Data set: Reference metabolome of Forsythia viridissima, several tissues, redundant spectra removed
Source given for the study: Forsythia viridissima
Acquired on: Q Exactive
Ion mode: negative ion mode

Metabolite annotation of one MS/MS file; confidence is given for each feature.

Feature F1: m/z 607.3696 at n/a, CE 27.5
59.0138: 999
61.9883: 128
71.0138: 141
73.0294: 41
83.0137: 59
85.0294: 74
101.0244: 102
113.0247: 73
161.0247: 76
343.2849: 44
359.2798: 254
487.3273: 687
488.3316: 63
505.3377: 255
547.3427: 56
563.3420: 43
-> Composition C30H55O12-; not identified further.
Annotated peaks: m/z 59.0138 C2H3O2-; m/z 71.0138 C3H3O2-; m/z 73.0294 C3H5O2-; m/z 83.0137 C4H3O2-; m/z 85.0294 C4H5O2-; m/z 101.0244 C4H5O3-; m/z 113.0247 C5H5O3-; m/z 161.0247 C9H5O3-; m/z 487.3273 C26H47O8-; m/z 505.3377 C26H49O9-

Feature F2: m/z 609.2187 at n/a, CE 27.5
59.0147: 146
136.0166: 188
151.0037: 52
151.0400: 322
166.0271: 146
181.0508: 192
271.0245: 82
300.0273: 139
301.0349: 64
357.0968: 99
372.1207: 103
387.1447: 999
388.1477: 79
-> Likely formula C27H34O12 ([M+CH3COO]-, ion C29H37O14-).
Annotated peaks: m/z 59.0147 C2H3O2-; m/z 136.0166 C7H4O3-•; m/z 151.0400 C8H7O3-; m/z 166.0271 C8H6O4-•; m/z 181.0508 C9H9O4-; m/z 300.0273 C15H8O7-•; m/z 387.1447 C21H23O7-

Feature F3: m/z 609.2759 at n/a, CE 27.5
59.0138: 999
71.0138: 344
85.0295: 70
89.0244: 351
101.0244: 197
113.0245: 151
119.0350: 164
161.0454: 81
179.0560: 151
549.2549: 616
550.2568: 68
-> Composition C27H45O15-; not identified further.
Annotated peaks: m/z 59.0138 C2H3O2-; m/z 71.0138 C3H3O2-; m/z 85.0295 C4H5O2-; m/z 89.0244 C3H5O3-; m/z 101.0244 C4H5O3-; m/z 113.0245 C5H5O3-; m/z 119.0350 C4H7O4-; m/z 161.0454 C6H9O5-; m/z 179.0560 C6H11O6-; m/z 549.2549 C25H41O13- (loss of C2H4O2)

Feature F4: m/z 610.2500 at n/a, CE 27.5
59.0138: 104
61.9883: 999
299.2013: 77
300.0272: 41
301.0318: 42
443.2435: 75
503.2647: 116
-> No confident match or formula.

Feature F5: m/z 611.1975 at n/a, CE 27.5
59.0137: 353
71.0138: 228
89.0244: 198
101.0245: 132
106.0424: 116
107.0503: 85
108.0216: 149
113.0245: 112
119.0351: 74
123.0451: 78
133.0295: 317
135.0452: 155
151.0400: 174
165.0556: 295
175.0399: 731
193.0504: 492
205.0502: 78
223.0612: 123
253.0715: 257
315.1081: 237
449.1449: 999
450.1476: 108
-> Likely formula C28H36O15 ([M-H]-, ion C28H35O15-).
Annotated peaks: m/z 59.0137 C2H3O2-; m/z 71.0138 C3H3O2-; m/z 89.0244 C3H5O3-; m/z 101.0245 C4H5O3-; m/z 106.0424 C7H6O-•; m/z 107.0503 C7H7O-; m/z 108.0216 C6H4O2-•; m/z 113.0245 C5H5O3-; m/z 119.0351 C4H7O4-; m/z 123.0451 C7H7O2-; m/z 133.0295 C8H5O2-; m/z 135.0452 C8H7O2-; m/z 151.0400 C8H7O3-; m/z 165.0556 C9H9O3-; m/z 175.0399 C10H7O3-; m/z 193.0504 C10H9O4-; m/z 205.0502 C11H9O4-; m/z 223.0612 C11H11O5-; m/z 253.0715 C12H13O6-; m/z 449.1449 C22H25O10-

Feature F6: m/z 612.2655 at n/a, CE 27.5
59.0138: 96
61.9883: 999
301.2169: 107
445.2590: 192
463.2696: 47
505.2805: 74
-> No confident match or formula.

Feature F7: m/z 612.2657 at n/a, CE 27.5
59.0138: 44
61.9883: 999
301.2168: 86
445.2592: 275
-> Unknown.

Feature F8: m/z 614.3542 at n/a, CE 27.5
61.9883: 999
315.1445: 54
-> Unknown.

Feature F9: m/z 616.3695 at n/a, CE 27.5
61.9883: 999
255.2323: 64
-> No confident match or formula.

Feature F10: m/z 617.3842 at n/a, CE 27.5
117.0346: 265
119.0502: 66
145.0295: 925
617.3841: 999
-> Level 3: C39H54O6 | [M-H]- | 3-O-E-p-coumaroyl alphitolic acid or isomer | c1cc(O)ccc1C=CC(=O)OC1C(O)CC2(C)C(CCC3(C)C2CCC2C4C(C(=C)C)CCC4(C(=O)O)CCC23C)C1(C)C.
Annotated peaks: m/z 119.0502 C8H7O-; m/z 145.0295 C9H5O2-; m/z 617.3841 precursor

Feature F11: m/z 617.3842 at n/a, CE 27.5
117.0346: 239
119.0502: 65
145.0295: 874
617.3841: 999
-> C39H54O6, [M-H]-: 3-O-E-p-coumaroyl alphitolic acid or an isomer (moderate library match). C=C(C)C1CCC2(C(=O)O)CCC3(C)C(CCC4C5(C)CC(O)C(OC(=O)C=Cc6ccc(O)cc6)C(C)(C)C5CCC43C)C12.
Annotated peaks: m/z 119.0502 C8H7O-; m/z 145.0295 C9H5O2-; m/z 617.3841 precursor

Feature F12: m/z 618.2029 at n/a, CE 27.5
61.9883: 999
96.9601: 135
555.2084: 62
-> No confident match or formula.

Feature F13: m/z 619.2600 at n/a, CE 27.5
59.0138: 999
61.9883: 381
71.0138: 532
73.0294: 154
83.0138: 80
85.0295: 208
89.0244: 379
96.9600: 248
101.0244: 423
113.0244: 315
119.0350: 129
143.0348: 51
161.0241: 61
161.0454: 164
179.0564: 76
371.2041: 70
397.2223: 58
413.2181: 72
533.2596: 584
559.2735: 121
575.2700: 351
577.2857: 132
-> Composition C28H43O15-; not identified further.
Annotated peaks: m/z 59.0138 C2H3O2-; m/z 71.0138 C3H3O2-; m/z 73.0294 C3H5O2-; m/z 83.0138 C4H3O2-; m/z 85.0295 C4H5O2-; m/z 89.0244 C3H5O3-; m/z 101.0244 C4H5O3-; m/z 113.0244 C5H5O3-; m/z 119.0350 C4H7O4-; m/z 143.0348 C6H7O4-; m/z 161.0241 C9H5O3-; m/z 161.0454 C6H9O5-; m/z 179.0564 C6H11O6-; m/z 413.2181 C21H33O8-

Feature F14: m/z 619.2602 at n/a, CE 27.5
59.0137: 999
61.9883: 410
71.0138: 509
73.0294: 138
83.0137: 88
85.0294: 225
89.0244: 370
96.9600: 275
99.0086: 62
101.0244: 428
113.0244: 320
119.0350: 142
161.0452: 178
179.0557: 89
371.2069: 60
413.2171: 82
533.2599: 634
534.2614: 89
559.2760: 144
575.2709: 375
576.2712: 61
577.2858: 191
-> Composition C28H43O15-; not identified further.
Annotated peaks: m/z 59.0137 C2H3O2-; m/z 71.0138 C3H3O2-; m/z 73.0294 C3H5O2-; m/z 83.0137 C4H3O2-; m/z 85.0294 C4H5O2-; m/z 89.0244 C3H5O3-; m/z 99.0086 C4H3O3-; m/z 101.0244 C4H5O3-; m/z 113.0244 C5H5O3-; m/z 119.0350 C4H7O4-; m/z 161.0452 C6H9O5-; m/z 179.0557 C6H11O6-; m/z 533.2599 C25H41O12- (loss of C3H2O3); m/z 575.2709 C27H43O13- (loss of CO2)

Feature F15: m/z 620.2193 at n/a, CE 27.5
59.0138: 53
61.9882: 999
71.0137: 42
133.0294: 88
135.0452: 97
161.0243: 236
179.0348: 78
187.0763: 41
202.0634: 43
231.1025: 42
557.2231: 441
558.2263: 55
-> No annotation.

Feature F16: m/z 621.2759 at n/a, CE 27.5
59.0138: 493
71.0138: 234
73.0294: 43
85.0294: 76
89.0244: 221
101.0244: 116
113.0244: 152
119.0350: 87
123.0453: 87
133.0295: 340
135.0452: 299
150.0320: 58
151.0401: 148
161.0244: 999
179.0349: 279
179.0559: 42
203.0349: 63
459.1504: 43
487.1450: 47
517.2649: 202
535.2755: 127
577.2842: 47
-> Tentative composition C28H45O15-.
Annotated peaks: m/z 59.0138 C2H3O2-; m/z 71.0138 C3H3O2-; m/z 73.0294 C3H5O2-; m/z 85.0294 C4H5O2-; m/z 89.0244 C3H5O3-; m/z 101.0244 C4H5O3-; m/z 113.0244 C5H5O3-; m/z 119.0350 C4H7O4-; m/z 123.0453 C7H7O2-; m/z 133.0295 C8H5O2-; m/z 135.0452 C8H7O2-; m/z 151.0401 C8H7O3-; m/z 161.0244 C9H5O3-; m/z 179.0349 C9H7O4-; m/z 179.0559 C6H11O6-; m/z 203.0349 C11H7O4-; m/z 459.1504 C20H27O12-; m/z 517.2649 C25H41O11-; m/z 535.2755 C25H43O12- (loss of C3H2O3)

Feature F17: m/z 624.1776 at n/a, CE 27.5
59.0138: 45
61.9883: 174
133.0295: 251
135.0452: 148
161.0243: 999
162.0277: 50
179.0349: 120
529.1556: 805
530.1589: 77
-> Not annotated.

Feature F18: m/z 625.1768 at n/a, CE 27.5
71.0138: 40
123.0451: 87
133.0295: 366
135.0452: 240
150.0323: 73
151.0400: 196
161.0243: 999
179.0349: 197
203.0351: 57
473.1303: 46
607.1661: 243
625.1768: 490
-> Likely formula C28H34O16 ([M-H]-, ion C28H33O16-).
Annotated peaks: m/z 71.0138 C3H3O2-; m/z 123.0451 C7H7O2-; m/z 133.0295 C8H5O2-; m/z 135.0452 C8H7O2-; m/z 151.0400 C8H7O3-; m/z 161.0243 C9H5O3-; m/z 179.0349 C9H7O4-; m/z 203.0351 C11H7O4-; m/z 473.1303 C20H25O13-; m/z 625.1768 precursor

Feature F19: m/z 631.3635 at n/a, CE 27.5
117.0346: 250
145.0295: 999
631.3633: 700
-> Likely formula C39H52O7 ([M-H]-, ion C39H51O7-).
Possible structures for C39H52O7 [M-H]- (probability): C=C1C(C)CCC2(C(=O)O)CCC3(C)C(=CCC4C5(C)CC(O)C(O)C(C)(COC(=O)C=Cc6ccc(O)cc6)C5CCC43C)C12 8%; 3-O-trans-p-coumaroyl actinidic acid, C=C1CCC2(C(=O)O)CCC3(C)C(=CCC4C5(C)CC(O)C(OC(=O)C=Cc6ccc(O)cc6)C(C)(CO)C5CCC43C)C2C1C 4%; something else 88%
Annotated peaks: m/z 117.0346 C8H5O-; m/z 145.0295 C9H5O2-; m/z 631.3633 precursor

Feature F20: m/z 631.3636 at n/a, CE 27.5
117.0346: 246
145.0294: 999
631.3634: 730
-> Likely formula C39H52O7 ([M-H]-, ion C39H51O7-).
Possible structures for C39H52O7 [M-H]- (probability): C=C1C(C)CCC2(C(=O)O)CCC3(C)C(=CCC4C5(C)CC(O)C(O)C(C)(COC(=O)C=Cc6ccc(O)cc6)C5CCC43C)C12 8%; 3-O-trans-p-coumaroyl actinidic acid, C=C1CCC2(C(=O)O)CCC3(C)C(=CCC4C5(C)CC(O)C(OC(=O)C=Cc6ccc(O)cc6)C(C)(CO)C5CCC43C)C2C1C 4%; something else 88%
Annotated peaks: m/z 117.0346 C8H5O-; m/z 145.0294 C9H5O2-; m/z 631.3634 precursor

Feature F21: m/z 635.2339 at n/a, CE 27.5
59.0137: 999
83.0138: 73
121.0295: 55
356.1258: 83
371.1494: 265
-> Composition C31H39O14-; not identified further.
Annotated peaks: m/z 59.0137 C2H3O2-; m/z 83.0138 C4H3O2-; m/z 121.0295 C7H5O2-

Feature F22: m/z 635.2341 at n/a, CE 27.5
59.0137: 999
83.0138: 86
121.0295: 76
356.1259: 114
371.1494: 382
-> Composition C31H39O14-; not identified further.
Annotated peaks: m/z 59.0137 C2H3O2-; m/z 83.0138 C4H3O2-; m/z 121.0295 C7H5O2-

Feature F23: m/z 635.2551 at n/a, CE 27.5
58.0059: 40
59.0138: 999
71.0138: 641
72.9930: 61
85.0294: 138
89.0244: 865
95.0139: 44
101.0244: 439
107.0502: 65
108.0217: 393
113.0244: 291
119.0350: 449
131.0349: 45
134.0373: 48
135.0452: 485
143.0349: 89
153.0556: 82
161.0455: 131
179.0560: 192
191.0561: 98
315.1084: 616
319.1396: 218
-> Composition C28H43O16-; not identified further.
Annotated peaks: m/z 59.0138 C2H3O2-; m/z 71.0138 C3H3O2-; m/z 72.9930 C2HO3-; m/z 85.0294 C4H5O2-; m/z 89.0244 C3H5O3-; m/z 95.0139 C5H3O2-; m/z 101.0244 C4H5O3-; m/z 107.0502 C7H7O-; m/z 108.0217 C6H4O2-•; m/z 113.0244 C5H5O3-; m/z 119.0350 C4H7O4-; m/z 131.0349 C5H7O4-; m/z 135.0452 C8H7O2-; m/z 143.0349 C6H7O4-; m/z 153.0556 C8H9O3-; m/z 161.0455 C6H9O5-; m/z 179.0560 C6H11O6-; m/z 191.0561 C7H11O6-; m/z 315.1084 C14H19O8-; m/z 319.1396 C14H23O8-

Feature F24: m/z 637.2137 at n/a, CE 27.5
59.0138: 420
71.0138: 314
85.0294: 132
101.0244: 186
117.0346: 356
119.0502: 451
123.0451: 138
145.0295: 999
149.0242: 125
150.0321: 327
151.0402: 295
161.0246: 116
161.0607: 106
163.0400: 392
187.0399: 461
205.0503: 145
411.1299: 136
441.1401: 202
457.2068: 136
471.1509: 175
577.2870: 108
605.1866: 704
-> Likely formula C30H38O15 ([M-H]-, ion C30H37O15-).
Annotated peaks: m/z 59.0138 C2H3O2-; m/z 71.0138 C3H3O2-; m/z 85.0294 C4H5O2-; m/z 101.0244 C4H5O3-; m/z 117.0346 C8H5O-; m/z 119.0502 C8H7O-; m/z 123.0451 C7H7O2-; m/z 145.0295 C9H5O2-; m/z 149.0242 C8H5O3-; m/z 150.0321 C8H6O3-•; m/z 151.0402 C8H7O3-; m/z 161.0246 C9H5O3-; m/z 161.0607 C10H9O2-; m/z 163.0400 C9H7O3-; m/z 187.0399 C11H7O3-; m/z 205.0503 C11H9O4-; m/z 411.1299 C19H23O10-; m/z 441.1401 C20H25O11-; m/z 471.1509 C21H27O12-

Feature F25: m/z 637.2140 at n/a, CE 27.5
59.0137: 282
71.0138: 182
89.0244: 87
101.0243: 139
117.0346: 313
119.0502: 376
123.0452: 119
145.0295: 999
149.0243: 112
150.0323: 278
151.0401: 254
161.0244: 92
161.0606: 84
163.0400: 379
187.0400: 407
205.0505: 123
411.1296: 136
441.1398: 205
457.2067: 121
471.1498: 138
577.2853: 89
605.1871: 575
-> Likely formula C30H38O15 ([M-H]-, ion C30H37O15-).
Annotated peaks: m/z 59.0137 C2H3O2-; m/z 71.0138 C3H3O2-; m/z 89.0244 C3H5O3-; m/z 101.0243 C4H5O3-; m/z 117.0346 C8H5O-; m/z 119.0502 C8H7O-; m/z 123.0452 C7H7O2-; m/z 145.0295 C9H5O2-; m/z 149.0243 C8H5O3-; m/z 150.0323 C8H6O3-•; m/z 151.0401 C8H7O3-; m/z 161.0244 C9H5O3-; m/z 161.0606 C10H9O2-; m/z 163.0400 C9H7O3-; m/z 187.0400 C11H7O3-; m/z 205.0505 C11H9O4-; m/z 411.1296 C19H23O10-; m/z 441.1398 C20H25O11-; m/z 605.1871 C29H33O14- (loss of CH4O)
